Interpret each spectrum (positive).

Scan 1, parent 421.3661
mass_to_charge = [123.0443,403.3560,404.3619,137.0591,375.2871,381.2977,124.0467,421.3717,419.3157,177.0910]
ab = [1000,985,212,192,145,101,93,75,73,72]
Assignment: C27H49O3+; most likely C27H48O3 as [M+H]+. No structure assigned. tR 10.5 min.
Fragment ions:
  123.0443: C7H7O2+
  137.0591: C8H9O2+
  177.0910: C11H13O2+
  403.3560: C27H47O2+
  421.3717: C27H49O3+ (precursor)

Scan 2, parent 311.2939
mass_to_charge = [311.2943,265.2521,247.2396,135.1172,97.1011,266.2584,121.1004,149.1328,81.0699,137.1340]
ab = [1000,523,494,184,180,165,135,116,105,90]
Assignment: C20H39O2+; most likely C20H38O2 as [M+H]+. No structure assigned. Likely class: Fatty Acyls. tR 10.4 min.
Fragment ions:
  81.0699: C6H9+
  97.1011: C7H13+
  121.1004: C9H13+
  135.1172: C10H15+
  149.1328: C11H17+
  265.2521: C18H33O+
  311.2943: C20H39O2+ (precursor)

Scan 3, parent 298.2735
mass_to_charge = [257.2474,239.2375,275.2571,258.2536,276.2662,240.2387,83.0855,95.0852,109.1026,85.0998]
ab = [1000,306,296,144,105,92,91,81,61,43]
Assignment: The ion is C18H36NO2+. tR 10.3 min.
Fragment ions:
  83.0855: C6H11+
  95.0852: C7H11+
  239.2375: C16H31O+
  257.2474: C16H33O2+

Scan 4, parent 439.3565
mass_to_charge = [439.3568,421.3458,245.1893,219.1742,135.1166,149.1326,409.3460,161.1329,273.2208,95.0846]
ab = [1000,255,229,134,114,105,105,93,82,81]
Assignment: The ion is C30H47O2+. tR 8.8 min.
Fragment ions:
  95.0846: C7H11+
  135.1166: C10H15+
  149.1326: C11H17+
  161.1329: C12H17+
  219.1742: C15H23O+
  245.1893: C17H25O+
  273.2208: C19H29O+
  409.3460: C29H45O+
  421.3458: C30H45O+
  439.3568: C30H47O2+ (precursor)

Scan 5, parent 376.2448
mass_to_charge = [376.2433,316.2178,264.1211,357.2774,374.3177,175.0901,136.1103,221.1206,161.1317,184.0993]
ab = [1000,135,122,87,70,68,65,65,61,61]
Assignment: No confident match or formula. tR 8.9 min.

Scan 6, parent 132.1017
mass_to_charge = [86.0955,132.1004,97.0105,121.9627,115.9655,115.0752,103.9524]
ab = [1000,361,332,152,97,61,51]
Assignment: C6H14NO2+; most likely C6H13NO2 as [M+H]+. No structure assigned. Likely class: Carboxylic acids and derivatives. tR 10.1 min.
Chance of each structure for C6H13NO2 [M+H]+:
  Leucine, CC(C)CC(N)C(=O)O, p=34%
  Isoleucine, CCC(C)C(N)C(=O)O, p=6%
  none of these, p=60%
Fragment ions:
  86.0955: C5H12N+
  115.0752: C6H11O2+
  132.1004: C6H14NO2+ (precursor)

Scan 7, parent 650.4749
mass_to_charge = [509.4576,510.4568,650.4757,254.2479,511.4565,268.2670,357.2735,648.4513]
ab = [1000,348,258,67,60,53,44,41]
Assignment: Lipid: PE 29:0 (C34H68NO8P, [M+H]+). tR 12.1 min.
Fragment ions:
  254.2479: C16H32NO+
  650.4757: C34H69NO8P+ (precursor)

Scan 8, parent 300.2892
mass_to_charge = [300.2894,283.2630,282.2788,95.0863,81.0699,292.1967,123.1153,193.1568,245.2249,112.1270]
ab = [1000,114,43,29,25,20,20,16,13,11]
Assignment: The ion is C18H38NO2+. tR 8.9 min.
Chance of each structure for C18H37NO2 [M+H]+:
  Palmitoylethanolamide, CCCCCCCCCCCCCCCC(=O)NCCO, p=25%
  none of these, p=75%
Fragment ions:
  81.0699: C6H9+
  95.0863: C7H11+
  282.2788: C18H36NO+
  283.2630: C18H35O2+
  300.2894: C18H38NO2+ (precursor)

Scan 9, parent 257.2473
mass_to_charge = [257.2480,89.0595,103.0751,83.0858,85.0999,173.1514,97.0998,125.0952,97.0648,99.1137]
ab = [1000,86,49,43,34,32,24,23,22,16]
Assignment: The ion is C16H33O2+. Likely class: Fatty Acyls. May be an in-source fragment. tR 10.3 min.
Fragment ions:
  83.0858: C6H11+
  97.0648: C6H9O+
  103.0751: C5H11O2+
  125.0952: C8H13O+
  257.2480: C16H33O2+ (precursor)

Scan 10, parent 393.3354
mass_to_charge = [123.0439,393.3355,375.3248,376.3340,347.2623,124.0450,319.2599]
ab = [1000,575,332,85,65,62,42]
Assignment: C25H45O3+; most likely C25H44O3 as [M+H]+. No structure assigned. tR 9.7 min.
Fragment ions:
  123.0439: C7H7O2+
  375.3248: C25H43O2+
  393.3355: C25H45O3+ (precursor)

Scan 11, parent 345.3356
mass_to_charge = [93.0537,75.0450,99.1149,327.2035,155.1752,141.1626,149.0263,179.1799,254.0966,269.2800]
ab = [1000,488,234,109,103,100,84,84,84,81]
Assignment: [M+H]+ of MG O-18:0, C21H44O3. tR 11.2 min.
Fragment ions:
  93.0537: C3H9O3+
  141.1626: C10H21+
  179.1799: C13H23+

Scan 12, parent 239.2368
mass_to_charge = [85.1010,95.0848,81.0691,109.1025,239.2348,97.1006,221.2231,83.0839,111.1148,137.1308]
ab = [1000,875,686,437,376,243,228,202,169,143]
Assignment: The ion is C16H31O+. May be an in-source fragment. tR 10.3 min.
Fragment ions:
  81.0691: C6H9+
  85.1010: C6H13+
  95.0848: C7H11+
  97.1006: C7H13+
  239.2348: C16H31O+ (precursor)

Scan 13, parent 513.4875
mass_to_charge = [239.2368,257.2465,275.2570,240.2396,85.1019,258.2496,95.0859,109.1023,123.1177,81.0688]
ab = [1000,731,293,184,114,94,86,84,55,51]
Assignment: The ion is C32H65O4+. Likely class: Fatty Acyls. tR 10.3 min.
Fragment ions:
  81.0688: C6H9+
  85.1019: C6H13+
  95.0859: C7H11+
  239.2368: C16H31O+
  257.2465: C16H33O2+
  275.2570: C16H35O3+

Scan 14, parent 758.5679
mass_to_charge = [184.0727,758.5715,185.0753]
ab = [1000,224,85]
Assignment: phosphatidylcholine; PC 34:2; C42H80NO8P; [M+H]+. tR 11.5 min.
Fragment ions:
  184.0727: C5H15NO4P+
  758.5715: C42H81NO8P+ (precursor)

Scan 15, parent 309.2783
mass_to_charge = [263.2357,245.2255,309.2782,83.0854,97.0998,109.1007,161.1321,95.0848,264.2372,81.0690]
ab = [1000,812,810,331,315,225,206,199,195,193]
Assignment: C20H37O2+; most likely C20H36O2 as [M+H]+. No structure assigned. Likely class: Fatty Acyls. tR 11.7 min.
Fragment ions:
  81.0690: C6H9+
  83.0854: C6H11+
  95.0848: C7H11+
  109.1007: C8H13+
  161.1321: C12H17+
  245.2255: C18H29+
  263.2357: C18H31O+
  309.2782: C20H37O2+ (precursor)

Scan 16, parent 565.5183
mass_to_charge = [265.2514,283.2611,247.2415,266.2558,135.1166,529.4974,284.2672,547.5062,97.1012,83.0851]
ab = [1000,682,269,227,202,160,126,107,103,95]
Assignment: The ion is C36H69O4+. Likely class: Fatty Acyls. tR 10.5 min.
Fragment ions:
  83.0851: C6H11+
  97.1012: C7H13+
  135.1166: C10H15+
  247.2415: C18H31+
  265.2514: C18H33O+
  529.4974: C36H65O2+
  547.5062: C36H67O3+

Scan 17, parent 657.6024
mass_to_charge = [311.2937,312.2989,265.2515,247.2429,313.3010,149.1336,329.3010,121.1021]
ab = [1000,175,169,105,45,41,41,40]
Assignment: The ion is C40H81O6+. Likely class: Fatty Acyls. Another ion of the same compound would help confirm this. tR 10.4 min.
Fragment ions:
  265.2515: C18H33O+
  311.2937: C20H39O2+

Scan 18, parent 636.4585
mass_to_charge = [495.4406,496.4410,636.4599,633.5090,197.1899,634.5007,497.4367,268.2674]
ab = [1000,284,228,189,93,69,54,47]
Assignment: phosphatidylethanolamine; PE 28:0; C33H66NO8P; [M+H]+. tR 11.8 min.
Fragment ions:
  197.1899: C13H25O+
  495.4406: C31H59O4+
  636.4599: C33H67NO8P+ (precursor)

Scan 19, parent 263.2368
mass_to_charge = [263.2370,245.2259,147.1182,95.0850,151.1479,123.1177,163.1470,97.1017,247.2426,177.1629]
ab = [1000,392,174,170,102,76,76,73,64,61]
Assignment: The ion is C18H31O+. May be an in-source fragment. tR 9.8 min.
Fragment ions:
  95.0850: C7H11+
  97.1017: C7H13+
  151.1479: C11H19+
  163.1470: C12H19+
  177.1629: C13H21+
  245.2259: C18H29+
  263.2370: C18H31O+ (precursor)

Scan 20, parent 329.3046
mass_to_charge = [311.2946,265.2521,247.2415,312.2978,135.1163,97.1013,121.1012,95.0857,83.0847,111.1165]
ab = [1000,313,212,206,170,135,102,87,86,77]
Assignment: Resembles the [M+H]+ spectrum of Methyl 12-hydroxyoctadecanoate (CCCCCCC(O)CCCCCCCCCCC(=O)OC, m/z 315.2894); the precursor differs by +CH2. Likely C20H40O3, observed as [M+H]+. Suggests one more CH2 (methylated form or homolog). The link is tentative. tR 10.4 min.
Fragment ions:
  83.0847: C6H11+
  95.0857: C7H11+
  97.1013: C7H13+
  111.1165: C8H15+
  121.1012: C9H13+
  135.1163: C10H15+
  247.2415: C18H31+
  265.2521: C18H33O+
  311.2946: C20H39O2+

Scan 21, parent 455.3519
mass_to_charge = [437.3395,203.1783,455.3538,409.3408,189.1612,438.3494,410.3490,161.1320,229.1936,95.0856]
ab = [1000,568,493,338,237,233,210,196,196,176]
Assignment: The ion is C30H47O3+. tR 10.0 min.
Chance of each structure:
  Betulonic acid, C=C(C)C1CCC2(C(=O)O)CCC3(C)C(CCC4C5(C)CCC(=O)C(C)(C)C5CCC43C)C12 as [M+H]+, p=14%
  Abruslactone A, CC12CC(OC1=O)C1(C)CCC3(C)C(=CCC4C5(C)CCC(O)C(C)(C)C5CCC43C)C1C2 as [M+H]+, p=9%
  Hederagenin, CC1(C)CCC2(C(=O)O)CCC3(C)C(=CCC4C5(C)CCC(O)C(C)(CO)C5CCC43C)C2C1 as [M+H-H2O]+, p=5%
  none of these, p=72%
Fragment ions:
  95.0856: C7H11+
  161.1320: C12H17+
  203.1783: C15H23+
  437.3395: C30H45O2+
  438.3494: C30H46O2+•
  455.3538: C30H47O3+ (precursor)

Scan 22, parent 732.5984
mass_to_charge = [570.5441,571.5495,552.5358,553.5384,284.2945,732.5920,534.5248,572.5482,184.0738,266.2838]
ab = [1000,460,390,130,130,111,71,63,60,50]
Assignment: C41H82NO9+; most likely C41H81NO9 as [M+H]+. No structure assigned. Likely class: Sphingolipids. tR 12.4 min.
Fragment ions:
  266.2838: C18H36N+
  284.2945: C18H38NO+
  534.5248: C35H68NO2+
  552.5358: C35H70NO3+
  570.5441: C35H72NO4+
  732.5920: C41H82NO9+ (precursor)

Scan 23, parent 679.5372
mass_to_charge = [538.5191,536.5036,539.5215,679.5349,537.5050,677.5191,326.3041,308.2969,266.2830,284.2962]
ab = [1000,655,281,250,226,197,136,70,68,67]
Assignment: [M+H]+ of PE-Cer 34:0;O3, C36H75N2O7P. tR 11.5 min.
Fragment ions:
  266.2830: C18H36N+
  326.3041: C20H40NO2+
  536.5036: C34H66NO3+
  538.5191: C34H68NO3+
  679.5349: C36H76N2O7P+ (precursor)

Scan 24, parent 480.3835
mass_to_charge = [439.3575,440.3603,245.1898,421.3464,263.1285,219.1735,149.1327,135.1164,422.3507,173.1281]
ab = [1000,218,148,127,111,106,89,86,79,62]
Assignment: The ion is C32H50NO2+. Another ion of the same compound would help confirm this. tR 8.8 min.
Fragment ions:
  135.1164: C10H15+
  149.1327: C11H17+
  219.1735: C15H23O+
  245.1898: C17H25O+
  421.3464: C30H45O+
  439.3575: C30H47O2+

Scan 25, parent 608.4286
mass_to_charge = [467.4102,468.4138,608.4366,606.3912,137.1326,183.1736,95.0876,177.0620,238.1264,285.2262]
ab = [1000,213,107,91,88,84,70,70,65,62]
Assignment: Level 3: PE 26:0 | C31H62NO8P | [M+H]+. tR 11.0 min.
Fragment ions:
  137.1326: C10H17+
  183.1736: C12H23O+
  467.4102: C29H55O4+

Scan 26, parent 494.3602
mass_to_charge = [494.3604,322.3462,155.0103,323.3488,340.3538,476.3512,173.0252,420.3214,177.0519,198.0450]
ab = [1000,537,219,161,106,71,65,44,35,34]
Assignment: [M+H]+ of LPE O-20:1, C25H52NO6P. tR 9.6 min.
Fragment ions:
  155.0103: C3H8O5P+
  322.3462: C22H44N+
  494.3604: C25H53NO6P+ (precursor)

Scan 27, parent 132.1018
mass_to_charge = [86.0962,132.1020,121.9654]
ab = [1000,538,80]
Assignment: C6H14NO2+; most likely C6H13NO2 as [M+H]+. No structure assigned. Likely class: Carboxylic acids and derivatives. tR 8.7 min.
Chance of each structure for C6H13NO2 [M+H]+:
  Leucine, CC(C)CC(N)C(=O)O, p=28%
  Isoleucine, CCC(C)C(N)C(=O)O, p=7%
  none of these, p=65%
Fragment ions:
  86.0962: C5H12N+
  132.1020: C6H14NO2+ (precursor)

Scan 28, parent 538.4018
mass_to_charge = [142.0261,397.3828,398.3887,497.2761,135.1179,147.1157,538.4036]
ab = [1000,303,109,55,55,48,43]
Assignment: C31H57NO4P+; most likely C31H56NO4P as [M+H]+. No structure assigned. Likely class: Steroids and steroid derivatives. tR 9.9 min.
Chance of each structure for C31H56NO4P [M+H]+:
  CCC(CCC(C)C1CCC2C3CC=C4CC(OP(=O)(O)OCCN)CCC4(C)C3CCC12C)C(C)C, p=30%
  none of these, p=70%
Fragment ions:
  142.0261: C2H9NO4P+
  147.1157: C11H15+
  397.3828: C29H49+
  538.4036: C31H57NO4P+ (precursor)

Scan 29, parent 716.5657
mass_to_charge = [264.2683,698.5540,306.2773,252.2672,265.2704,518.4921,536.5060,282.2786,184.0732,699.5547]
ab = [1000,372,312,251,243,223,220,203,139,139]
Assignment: C40H78NO9+; most likely C40H77NO9 as [M+H]+. No structure assigned. tR 12.3 min.
Fragment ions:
  184.0732: C9H12O4+•
  252.2672: C17H34N+
  264.2683: C18H34N+
  282.2786: C18H36NO+
  518.4921: C34H64NO2+
  698.5540: C40H76NO8+

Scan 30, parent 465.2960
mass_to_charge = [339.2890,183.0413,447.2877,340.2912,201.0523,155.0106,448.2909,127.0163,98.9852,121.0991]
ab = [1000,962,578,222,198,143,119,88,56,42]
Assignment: C23H46O7P+; most likely C23H45O7P as [M+H]+. No structure assigned. Likely class: Glycerophospholipids. tR 9.3 min.
Chance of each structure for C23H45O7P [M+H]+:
  CCCCCCCCC=CCCCCCCCC(=O)OCC(O)COP(=O)(O)OCC, p=50%
  CCCCCCCCC=CCCCCCCCC(=O)OCC(O)COP(=O)(OC)OC, p=18%
  none of these, p=32%
Fragment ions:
  155.0106: C3H8O5P+
  183.0413: C5H12O5P+
  201.0523: C5H14O6P+
  339.2890: C21H39O3+
  447.2877: C23H44O6P+

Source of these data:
Organism or sample type: Mus musculus
Mass spectrometer: Bruker impact HD (Q-TOF)
Study design: Untargeted metabolomics of maternal and fetal samples from mice at embryonic day 15.5 in a maternal immune stimulation (MIA) pregnancy model.
Time: embryonic day 15.5
Title: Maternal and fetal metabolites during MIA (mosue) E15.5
Tags: pregnancy, microbiome, fetomaternal, E15.5
Repository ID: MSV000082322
